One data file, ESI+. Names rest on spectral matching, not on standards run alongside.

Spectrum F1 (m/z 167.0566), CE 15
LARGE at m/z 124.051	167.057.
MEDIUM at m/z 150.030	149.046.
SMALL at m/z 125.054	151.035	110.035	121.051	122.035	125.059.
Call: C6H7N4O2+; most likely C6H6N4O2 as [M+H]+. No structure assigned. (p = 0.99). Retention time: 1.7 min.
Peaks: 124.051 C5H6N3O+ | 149.046 C6H5N4O+ | 150.030 C6H4N3O2+ | 167.057 C6H7N4O2+ precursor
Possible structures for C6H6N4O2 [M+H]+ (probability): 7-methylxanthine, Cn1cnc2nc(O)nc(O)c21, p=0.12 | Cn1c(O)nc(O)c2ncnc1-2 (in silico), p=0.05 | not listed, p=0.83

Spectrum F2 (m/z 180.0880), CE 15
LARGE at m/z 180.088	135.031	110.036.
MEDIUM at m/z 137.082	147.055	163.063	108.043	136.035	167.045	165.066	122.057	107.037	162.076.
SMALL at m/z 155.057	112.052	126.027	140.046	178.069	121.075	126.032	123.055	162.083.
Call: C7H10N5O+; most likely C7H9N5O as [M+H]+. No structure assigned. (p = 0.95). Retention time: 1.6 min.
Peaks: 110.036 C4H4N3O+ | 123.055 C6H7N2O+ | 135.031 C5H3N4O+ | 137.082 C6H9N4+ | 162.076 C7H8N5+ | 163.063 C7H7N4O+ | 180.088 C7H10N5O+ precursor
Possible structures for C7H9N5O [M+H]+ (probability): CN(C)c1nc2nc[nH]c2c(=O)[nH]1, p=0.26 | 8-(dimethylamino)-3,7-dihydropurin-2-one, CN(C)c1nc2[nH]c(=O)ncc2[nH]1, p=0.03 | not listed, p=0.71

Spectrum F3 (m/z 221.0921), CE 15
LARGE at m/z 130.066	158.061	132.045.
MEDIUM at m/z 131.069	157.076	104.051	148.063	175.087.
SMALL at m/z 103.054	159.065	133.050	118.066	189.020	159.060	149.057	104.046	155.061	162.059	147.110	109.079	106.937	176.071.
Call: C11H13N2O3+; most likely C11H12N2O3 as [M+H]+. No structure assigned. Class: Indoles and derivatives. (p = 0.96). Retention time: 1.1 min.
Peaks: 103.054 C8H7+ | 130.066 C9H8N+ | 132.045 C8H6NO+ | 157.076 C10H9N2+ | 158.061 C10H8NO+ | 175.087 C10H11N2O+
Possible structures for C11H12N2O3 [M+H]+ (probability): Oxindolylalanine, NC(CC1C(=O)Nc2ccccc21)C(=O)O, p=0.39 | 2-amino-3-(3-hydroxyindol-3-yl)propanoic acid, NC(CC1(O)C=Nc2ccccc21)C(=O)O, p=0.05 | 2-(3-amino-2-oxo-3,4-dihydro-1H-quinolin-4-yl)acetic acid, NC1C(=O)Nc2ccccc2C1CC(=O)O, p=0.04 | NC1CC2(O)C(O)c3ccccc3N2C1=O (in silico), p=0.03 | not listed, p=0.49

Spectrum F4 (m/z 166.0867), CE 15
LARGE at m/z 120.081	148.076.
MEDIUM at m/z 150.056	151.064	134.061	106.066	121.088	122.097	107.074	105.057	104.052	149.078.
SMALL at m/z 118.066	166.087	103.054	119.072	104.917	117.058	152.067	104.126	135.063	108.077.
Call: Composition C9H12NO2+; not identified further. Class: Benzene and substituted derivatives. (p = 1.00). Retention time: 3.2 min.
Peaks: 106.066 C7H8N+ | 118.066 C8H8N+ | 120.081 C8H10N+ | 122.097 C8H12N+ | 134.061 C8H8NO+ | 148.076 C9H10NO+ | 150.056 C8H8NO2+ | 166.087 C9H12NO2+ precursor

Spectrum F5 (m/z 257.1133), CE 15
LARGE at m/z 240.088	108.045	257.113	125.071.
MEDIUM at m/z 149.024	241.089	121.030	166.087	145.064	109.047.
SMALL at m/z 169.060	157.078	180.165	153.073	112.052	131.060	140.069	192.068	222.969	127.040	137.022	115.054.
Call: Ion formula probably C11H17N2O5+. (p = 0.65). Retention time: 1.5 min.
Peaks: 108.045 C6H6NO+ | 125.071 C6H9N2O+ | 145.064 C10H9O+ | 149.024 C8H5O3+ | 166.087 C9H12NO2+ | 169.060 C7H9N2O3+ | 240.088 C11H14NO5+ | 257.113 C11H17N2O5+ precursor
Possible structures for C11H16N2O5 [M+H]+ (probability): 1-(beta-Ribofuranosyl)-1,4-dihydronicotinamide, NC(=O)C1=CN(C2OC(CO)C(O)C2O)C=CC1, p=0.47 | not listed, p=0.53

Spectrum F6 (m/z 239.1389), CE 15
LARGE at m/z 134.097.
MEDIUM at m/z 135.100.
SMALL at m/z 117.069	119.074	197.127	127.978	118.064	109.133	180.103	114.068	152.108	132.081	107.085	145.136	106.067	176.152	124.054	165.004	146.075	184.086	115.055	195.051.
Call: C12H19N2O3+; most likely C12H18N2O3 as [M+H]+. No structure assigned. Class: Carboxylic acids and derivatives. (p = 0.95). Retention time: 4.3 min.
Peaks: 134.097 C9H12N+
Possible structures for C12H18N2O3 [M+H]+ (probability): CC(=O)NC(CCCCn1cccc1)C(=O)O (in silico), p=0.21 | not listed, p=0.79

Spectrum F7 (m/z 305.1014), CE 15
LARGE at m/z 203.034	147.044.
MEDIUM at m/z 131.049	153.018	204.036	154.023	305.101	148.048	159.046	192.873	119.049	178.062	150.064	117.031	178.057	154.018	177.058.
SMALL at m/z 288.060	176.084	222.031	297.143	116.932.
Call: Tentative: Oxypeucedanin (C16H16O6, [M+H]+), CC(C)(O)C(O)COc1c2ccoc2cc2oc(=O)ccc12, or a close isomer. Compound class: Coumarins and derivatives. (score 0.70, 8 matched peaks). Retention time: 5.3 min.
Peaks: 119.049 C8H7O+ | 131.049 C9H7O+ | 147.044 C9H7O2+ | 159.046 C10H7O2+ | 203.034 C11H7O4+ | 305.101 C16H17O6+ precursor

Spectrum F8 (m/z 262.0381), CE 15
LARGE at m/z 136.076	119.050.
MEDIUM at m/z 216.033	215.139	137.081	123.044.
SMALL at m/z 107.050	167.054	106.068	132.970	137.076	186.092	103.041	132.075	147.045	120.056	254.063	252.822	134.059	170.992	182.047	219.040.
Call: C9H12NO6S+; most likely C9H11NO6S as [M+H]+. No structure assigned. Class: Carboxylic acids and derivatives. (p = 0.96). Retention time: 1.2 min.
Peaks: 107.050 C7H7O+ | 119.050 C8H7O+ | 123.044 C7H7O2+ | 136.076 C8H10NO+ | 216.033 C8H10NO4S+
Possible structures for C9H11NO6S [M+H]+ (probability): tyrosine O-sulfate, NC(Cc1ccc(OS(=O)(=O)O)cc1)C(=O)O, p=0.50 | not listed, p=0.50

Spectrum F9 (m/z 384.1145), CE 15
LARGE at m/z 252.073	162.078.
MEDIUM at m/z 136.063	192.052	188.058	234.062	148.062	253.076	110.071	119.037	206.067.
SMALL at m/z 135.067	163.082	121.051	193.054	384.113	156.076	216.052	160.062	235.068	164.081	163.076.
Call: Putatively S-N6-succinyladenosine (C14H17N5O8, [M+H]+): O=C(O)CC(Nc1ncnc2c1ncn2C1OC(CO)C(O)C1O)C(=O)O. Class: Nucleosides, nucleotides, and analogues > Purine nucleosides. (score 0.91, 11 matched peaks). Retention time: 1.8 min.
Peaks: 135.067 C6H7N4+ | 136.063 C5H6N5+ protonated adenine | 148.062 C6H6N5+ | 162.078 C7H8N5+ | 188.058 C8H6N5O+ | 252.073 C9H10N5O4+ | 384.113 C14H18N5O8+ precursor

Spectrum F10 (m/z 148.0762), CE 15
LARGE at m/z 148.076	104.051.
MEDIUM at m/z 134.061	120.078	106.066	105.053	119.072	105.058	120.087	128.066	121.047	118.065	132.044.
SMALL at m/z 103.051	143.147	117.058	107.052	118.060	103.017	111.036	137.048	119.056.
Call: Composition C9H10NO+; not identified further. (p = 0.96). Retention time: 3.2 min.
Peaks: 104.051 C7H6N+ | 106.066 C7H8N+ | 118.065 C8H8N+ | 132.044 C8H6NO+ | 134.061 C8H8NO+ | 148.076 C9H10NO+ precursor

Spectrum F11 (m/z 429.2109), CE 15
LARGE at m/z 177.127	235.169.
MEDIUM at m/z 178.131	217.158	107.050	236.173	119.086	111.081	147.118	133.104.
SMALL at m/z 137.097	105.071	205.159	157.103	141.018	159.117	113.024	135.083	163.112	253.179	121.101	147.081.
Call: C21H33O9+; most likely C21H32O9 as [M+H]+. No structure assigned. (p = 0.94). Retention time: 2.8 min.
Peaks: 105.071 C8H9+ | 107.050 C7H7O+ | 111.081 C7H11O+ | 119.086 C9H11+ | 137.097 C9H13O+ | 147.118 C11H15+ | 177.127 C12H17O+ | 217.158 C15H21O+ | 235.169 C15H23O2+

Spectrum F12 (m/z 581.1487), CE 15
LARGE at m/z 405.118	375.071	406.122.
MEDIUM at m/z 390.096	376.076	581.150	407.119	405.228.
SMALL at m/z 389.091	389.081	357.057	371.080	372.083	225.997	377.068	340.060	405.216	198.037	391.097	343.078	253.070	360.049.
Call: Composition C26H29O15+; not identified further. Class: Flavonoids. (p = 0.99). Retention time: 3.3 min.
Peaks: 375.071 C18H15O9+ | 389.091 C12H21O14+ | 405.118 C20H21O9+ | 407.119 C16H23O12+ | 581.150 C26H29O15+ precursor

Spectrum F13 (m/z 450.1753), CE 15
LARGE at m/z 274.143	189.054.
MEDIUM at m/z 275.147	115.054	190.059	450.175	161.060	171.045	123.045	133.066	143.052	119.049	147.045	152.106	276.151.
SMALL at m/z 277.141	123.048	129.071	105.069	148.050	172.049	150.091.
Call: C22H28NO9+; most likely C22H27NO9 as [M+H]+. No structure assigned. Class: Organooxygen compounds. (p = 0.98). Retention time: 5.3 min.
Peaks: 115.054 C9H7+ | 119.049 C8H7O+ | 123.045 C7H7O2+ | 129.071 C10H9+ | 133.066 C9H9O+ | 147.045 C9H7O2+ | 152.106 C9H14NO+ | 161.060 C10H9O2+ | 171.045 C11H7O2+ | 189.054 C11H9O3+ | 274.143 C16H20NO3+ | 277.141 C16H21O4+ | 450.175 C22H28NO9+ precursor
Possible structures for C22H27NO9 [M+H]+ (probability): O=C(O)C1OC(Oc2cc(C=CC=CC(=O)N3CCCCC3)ccc2O)C(O)C(O)C1O, p=0.17 | O=C(O)C1OC(Oc2ccc(C=CC=CC(=O)N3CCCCC3)cc2O)C(O)C(O)C1O (in silico), p=0.06 | not listed, p=0.77

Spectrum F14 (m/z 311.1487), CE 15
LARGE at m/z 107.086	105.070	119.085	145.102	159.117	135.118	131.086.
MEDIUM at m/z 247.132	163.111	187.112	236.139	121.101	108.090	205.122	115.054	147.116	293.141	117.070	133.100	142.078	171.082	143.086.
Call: C16H23O6+; most likely C16H22O6 as [M+H]+. No structure assigned. (p = 0.88). Retention time: 4.5 min.
Peaks: 105.070 C8H9+ | 107.086 C8H11+ | 115.054 C9H7+ | 117.070 C9H9+ | 119.085 C9H11+ | 121.101 C9H13+ | 131.086 C10H11+ | 133.100 C10H13+ | 135.118 C10H15+ | 143.086 C11H11+ | 145.102 C11H13+ | 147.116 C11H15+ | 159.117 C12H15+ | 163.111 C11H15O+ | 187.112 C13H15O+ | 205.122 C13H17O2+ | 247.132 C15H19O3+ | 293.141 C16H21O5+

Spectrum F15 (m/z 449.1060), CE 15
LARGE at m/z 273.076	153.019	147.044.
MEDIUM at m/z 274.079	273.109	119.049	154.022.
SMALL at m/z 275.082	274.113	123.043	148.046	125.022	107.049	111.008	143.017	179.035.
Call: Composition C21H21O11+; not identified further. Class: Flavonoids. (p = 0.98). Retention time: 3.9 min.
Peaks: 119.049 C8H7O+ | 147.044 C9H7O2+ | 153.019 C7H5O4+ | 273.076 C15H13O5+

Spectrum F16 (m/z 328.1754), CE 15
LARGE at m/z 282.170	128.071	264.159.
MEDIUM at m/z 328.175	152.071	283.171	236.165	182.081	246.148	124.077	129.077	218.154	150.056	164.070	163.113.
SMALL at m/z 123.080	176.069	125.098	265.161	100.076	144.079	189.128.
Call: C16H26NO6+; most likely C16H25NO6 as [M+H]+. No structure assigned. Class: Carboxylic acids and derivatives. (p = 0.85). Retention time: 2.6 min.
Peaks: 100.076 C5H10NO+ | 123.080 C8H11O+ | 124.077 C7H10NO+ | 128.071 C6H10NO2+ | 150.056 C8H8NO2+ | 152.071 C8H10NO2+ | 163.113 C11H15O+ | 164.070 C9H10NO2+ | 176.069 C10H10NO2+ | 182.081 C9H12NO3+ | 189.128 C13H17O+ | 218.154 C14H20NO+ | 236.165 C14H22NO2+ | 246.148 C15H20NO2+ | 264.159 C15H22NO3+ | 282.170 C15H24NO4+ | 328.175 C16H26NO6+ precursor

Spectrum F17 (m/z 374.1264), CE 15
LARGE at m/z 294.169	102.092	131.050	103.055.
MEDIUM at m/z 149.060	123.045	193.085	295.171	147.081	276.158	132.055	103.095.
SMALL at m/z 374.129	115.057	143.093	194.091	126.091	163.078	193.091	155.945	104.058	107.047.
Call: C16H24NO7S+; most likely C16H23NO7S as [M+H]+. No structure assigned. (p = 0.95). Retention time: 2.8 min.
Peaks: 102.092 C5H12NO+ | 103.055 C8H7+ | 115.057 C6H11S+ | 123.045 C7H7O2+ | 126.091 C7H12NO+ | 131.050 C9H7O+ | 147.081 C10H11O+ | 149.060 C9H9O2+ | 193.085 C11H13O3+ | 276.158 C16H22NO3+ | 294.169 C16H24NO4+ | 374.129 C16H24NO7S+ precursor
Possible structures for C16H23NO7S [M+H]+ (probability): O=C(CCCCc1ccc(O)c(OS(=O)(=O)O)c1)N1CCC(O)CC1, p=0.31 | not listed, p=0.69

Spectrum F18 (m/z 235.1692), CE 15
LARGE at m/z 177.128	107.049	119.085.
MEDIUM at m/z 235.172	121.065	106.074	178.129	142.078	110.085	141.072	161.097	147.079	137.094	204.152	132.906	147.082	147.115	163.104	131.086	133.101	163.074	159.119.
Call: Composition C15H23O2+; not identified further. (p = 0.98). Retention time: 2.8 min.
Peaks: 107.049 C7H7O+ | 119.085 C9H11+ | 121.065 C8H9O+ | 131.086 C10H11+ | 133.101 C10H13+ | 161.097 C11H13O+ | 163.074 C10H11O2+ | 177.128 C12H17O+ | 235.172 C15H23O2+ precursor
Possible structures for C15H22O2 [M+H]+ (probability): Curcumenone, CC(=O)CCC1C2CC(=C(C)C)C(=O)CC12C, p=0.18 | not listed, p=0.82

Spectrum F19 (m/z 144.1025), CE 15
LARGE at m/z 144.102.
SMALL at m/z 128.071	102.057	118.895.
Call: Composition C7H14NO2+; not identified further. (p = 0.95). Retention time: 1.1 min.
Peaks: 128.071 C6H10NO2+ | 144.102 C7H14NO2+ precursor

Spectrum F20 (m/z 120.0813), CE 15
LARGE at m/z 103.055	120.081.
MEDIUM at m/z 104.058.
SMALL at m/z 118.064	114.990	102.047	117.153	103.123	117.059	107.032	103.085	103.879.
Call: Composition C8H10N+; not identified further. (p = 1.00). Retention time: 1.9 min.
Peaks: 103.055 C8H7+ | 120.081 C8H10N+ precursor

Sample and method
Acquired on: Waters SYNAPT G2-S
